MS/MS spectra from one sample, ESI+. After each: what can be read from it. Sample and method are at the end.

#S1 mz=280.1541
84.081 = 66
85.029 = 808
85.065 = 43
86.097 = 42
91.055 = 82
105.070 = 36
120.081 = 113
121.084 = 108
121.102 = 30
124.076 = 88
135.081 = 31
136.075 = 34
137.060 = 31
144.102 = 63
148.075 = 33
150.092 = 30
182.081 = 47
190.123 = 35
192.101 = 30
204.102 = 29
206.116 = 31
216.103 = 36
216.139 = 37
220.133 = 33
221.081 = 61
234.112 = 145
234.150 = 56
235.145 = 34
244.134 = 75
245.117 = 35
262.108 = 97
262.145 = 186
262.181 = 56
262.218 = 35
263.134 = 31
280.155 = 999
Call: The ion is C15H22NO4+. (p = 1.00). Eluted at 3.8 min.
Peaks:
280.155 = C15H22NO4+ (precursor)
262.145 = C15H20NO3+ (loss of H2O)
244.134 = C15H18NO2+ (loss of 2 H2O)
234.150 = C14H20NO2+ (loss of CH2O2)
234.112 = C13H16NO3+ (loss of C2H6O)
221.081 = C12H13O4+ (loss of C3H9N)
220.133 = C13H18NO2+ (loss of C2H4O2)
216.139 = C14H18NO+ (loss of CH2O2 + H2O)
216.103 = C13H14NO2+ (loss of C2H8O2)
190.123 = C12H16NO+ (loss of C3H6O3)
182.081 = C9H12NO3+ (loss of C6H10O)
144.102 = C7H14NO2+ (loss of C8H8O2)
136.075 = C8H10NO+ (loss of C7H12O3)
124.076 = C7H10NO+ (loss of C8H12O3)
120.081 = C8H10N+ (loss of C7H12O4)
105.070 = C8H9+ (loss of C7H13NO4)
91.055 = C7H7+ (loss of C8H15NO4)
86.097 = C5H12N+ (loss of C10H10O4)
85.065 = C5H9O+ (loss of C10H13NO3)
85.029 = C4H5O2+ (loss of C11H17NO2)
84.081 = C5H10N+ (loss of C10H12O4)

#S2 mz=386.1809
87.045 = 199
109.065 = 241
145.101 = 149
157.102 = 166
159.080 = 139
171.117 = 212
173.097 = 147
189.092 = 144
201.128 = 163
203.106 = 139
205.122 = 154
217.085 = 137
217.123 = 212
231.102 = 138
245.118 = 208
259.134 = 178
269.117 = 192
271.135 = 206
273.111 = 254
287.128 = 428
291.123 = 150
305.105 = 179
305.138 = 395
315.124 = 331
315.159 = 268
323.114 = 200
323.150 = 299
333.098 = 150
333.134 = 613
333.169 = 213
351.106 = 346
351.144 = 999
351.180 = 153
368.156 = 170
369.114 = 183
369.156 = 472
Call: C18H28NO8+; most likely C18H24O8 as [M+NH4]+. No structure assigned. (p = 0.95). Eluted at 3.9 min.
Peaks:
369.156 = C18H25O8+ (loss of NH3)
351.144 = C18H23O7+ (loss of H2O + NH3)
333.134 = C18H21O6+ (loss of 2 H2O + NH3)
323.150 = C17H23O6+ (loss of CH5NO2)
323.114 = C16H19O7+ (loss of C2H9NO)
315.124 = C18H19O5+ (loss of H9NO3)
305.138 = C17H21O5+ (loss of CH7NO3)
291.123 = C16H19O5+ (loss of C2H9NO3)
287.128 = C17H19O4+ (loss of CH9NO4)
269.117 = C17H17O3+ (loss of CH11NO5)
259.134 = C16H19O3+ (loss of C2H9NO5)
245.118 = C15H17O3+ (loss of C3H11NO5)
217.123 = C14H17O2+ (loss of C4H11NO6)
203.106 = C13H15O2+ (loss of C5H13NO6)
201.128 = C14H17O+ (loss of C4H11NO7)
189.092 = C12H13O2+ (loss of C6H15NO6)
173.097 = C12H13O+
171.117 = C13H15+
159.080 = C11H11O+
157.102 = C12H13+
109.065 = C7H9O+
87.045 = C4H7O2+

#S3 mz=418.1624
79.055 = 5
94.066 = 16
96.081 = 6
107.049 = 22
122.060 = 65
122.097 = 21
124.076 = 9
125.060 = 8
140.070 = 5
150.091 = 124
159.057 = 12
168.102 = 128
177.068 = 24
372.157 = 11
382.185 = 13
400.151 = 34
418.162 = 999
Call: C19H29ClNO7+; most likely C19H28ClNO7 as [M+H]+. No structure assigned. (p = 0.95). Eluted at 3.7 min.
Ranked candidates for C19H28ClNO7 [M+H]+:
0.30 Deactyldoronine, CC1CC(O)(C(C)Cl)C(=O)OC2CCN(C)CC=C(COC(=O)C1(C)O)C2=O
0.04 CC1C(C)C(O)(CCl)C(=O)OC2CCN(C)CC=C(COC(=O)C1(C)O)C2=O (in silico)
0.66 something else
Peaks:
418.162 = C19H29ClNO7+ (precursor)
372.157 = C18H27ClNO5+ (loss of CH2O2)
177.068 = C8H14ClO2+
168.102 = C9H14NO2+
159.057 = C8H12ClO+
150.091 = C9H12NO+
140.070 = C7H10NO2+
125.060 = C7H9O2+
124.076 = C7H10NO+
122.097 = C8H12N+
122.060 = C7H8NO+
107.049 = C7H7O+
96.081 = C6H10N+
94.066 = C6H8N+
79.055 = C6H7+

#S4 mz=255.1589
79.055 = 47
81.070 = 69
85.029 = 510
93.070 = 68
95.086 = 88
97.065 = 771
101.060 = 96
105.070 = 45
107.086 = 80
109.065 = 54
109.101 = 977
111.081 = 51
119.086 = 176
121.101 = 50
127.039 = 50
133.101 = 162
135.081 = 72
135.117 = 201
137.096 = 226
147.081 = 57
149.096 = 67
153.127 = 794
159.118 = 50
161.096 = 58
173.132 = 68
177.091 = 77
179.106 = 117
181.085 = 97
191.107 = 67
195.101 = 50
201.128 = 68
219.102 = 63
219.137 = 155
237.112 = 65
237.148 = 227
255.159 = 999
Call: The ion is C14H23O4+. (p = 0.99). Eluted at 3.9 min.
Peaks:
255.159 = C14H23O4+ (precursor)
219.137 = C14H19O2+ (loss of 2 H2O)
201.128 = C14H17O+ (loss of 3 H2O)
195.101 = C11H15O3+ (loss of C3H8O)
191.107 = C12H15O2+ (loss of C2H8O2)
181.085 = C10H13O3+ (loss of C4H10O)
179.106 = C11H15O2+ (loss of C3H8O2)
177.091 = C11H13O2+ (loss of C3H10O2)
173.132 = C13H17+ (loss of CH6O4)
161.096 = C11H13O+ (loss of C3H10O3)
153.127 = C10H17O+ (loss of C4H6O3)
149.096 = C10H13O+ (loss of C4H10O3)
137.096 = C9H13O+ (loss of C5H10O3)
135.117 = C10H15+ (loss of C4H8O4)
127.039 = C6H7O3+ (loss of C8H16O)
119.086 = C9H11+ (loss of C5H12O4)
111.081 = C7H11O+ (loss of C7H12O3)
109.101 = C8H13+ (loss of C6H10O4)
109.065 = C7H9O+ (loss of C7H14O3)
107.086 = C8H11+ (loss of C6H12O4)
105.070 = C8H9+ (loss of C6H14O4)
101.060 = C5H9O2+ (loss of C9H14O2)
97.065 = C6H9O+ (loss of C8H14O3)
95.086 = C7H11+ (loss of C7H12O4)
93.070 = C7H9+ (loss of C7H14O4)
85.029 = C4H5O2+ (loss of C10H18O2)
81.070 = C6H9+ (loss of C8H14O4)
79.055 = C6H7+ (loss of C8H16O4)

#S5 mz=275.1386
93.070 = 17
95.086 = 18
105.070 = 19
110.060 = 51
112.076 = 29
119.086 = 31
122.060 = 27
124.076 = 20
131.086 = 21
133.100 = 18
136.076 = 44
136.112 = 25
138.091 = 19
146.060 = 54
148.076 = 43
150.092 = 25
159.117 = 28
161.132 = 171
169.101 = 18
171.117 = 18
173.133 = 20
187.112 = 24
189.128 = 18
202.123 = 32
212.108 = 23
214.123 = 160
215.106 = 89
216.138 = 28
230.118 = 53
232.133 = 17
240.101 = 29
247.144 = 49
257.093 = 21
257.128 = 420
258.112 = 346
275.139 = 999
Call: The ion is C15H19N2O3+. (p = 0.99). Eluted at 3.8 min.
Peaks:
275.139 = C15H19N2O3+ (precursor)
258.112 = C15H16NO3+ (loss of NH3)
257.128 = C15H17N2O2+ (loss of H2O)
247.144 = C14H19N2O2+ (loss of CO)
240.101 = C15H14NO2+ (loss of H2O + NH3)
232.133 = C14H18NO2+ (loss of HNCO)
230.118 = C14H16NO2+ (loss of CH3NO)
216.138 = C14H18NO+ (loss of CHNO2)
215.106 = C14H15O2+ (loss of CH4N2O)
214.123 = C14H16NO+ (loss of CH3NO2)
212.108 = C14H14NO+ (loss of CH5NO2)
202.123 = C13H16NO+ (loss of C2H3NO2)
189.128 = C13H17O+ (loss of C2H2N2O2)
187.112 = C13H15O+ (loss of C2H4N2O2)
173.133 = C13H17+ (loss of C2H2N2O3)
171.117 = C13H15+ (loss of C2H4N2O3)
169.101 = C13H13+ (loss of C2H6N2O3)
161.132 = C12H17+ (loss of C3H2N2O3)
150.092 = C9H12NO+ (loss of C6H7NO2)
148.076 = C9H10NO+ (loss of C6H9NO2)
146.060 = C9H8NO+ (loss of C6H11NO2)
138.091 = C8H12NO+ (loss of C7H7NO2)
136.112 = C9H14N+ (loss of C6H5NO3)
136.076 = C8H10NO+ (loss of C7H9NO2)
131.086 = C10H11+ (loss of C5H8N2O3)
124.076 = C7H10NO+ (loss of C8H9NO2)
122.060 = C7H8NO+ (loss of C8H11NO2)
119.086 = C9H11+ (loss of C6H8N2O3)
112.076 = C6H10NO+ (loss of C9H9NO2)
110.060 = C6H8NO+ (loss of C9H11NO2)
105.070 = C8H9+ (loss of C7H10N2O3)
95.086 = C7H11+ (loss of C8H8N2O3)
93.070 = C7H9+ (loss of C8H10N2O3)

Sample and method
Source given for the study: environmental samples
Mass spectrometer: Q Exactive
Study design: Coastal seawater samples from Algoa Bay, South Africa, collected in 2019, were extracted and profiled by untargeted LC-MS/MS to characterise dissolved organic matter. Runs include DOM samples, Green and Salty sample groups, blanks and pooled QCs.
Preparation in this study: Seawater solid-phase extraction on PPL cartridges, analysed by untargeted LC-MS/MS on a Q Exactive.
Extract: PPL solid-phase extraction
Material: coastal sea water DOM
Title: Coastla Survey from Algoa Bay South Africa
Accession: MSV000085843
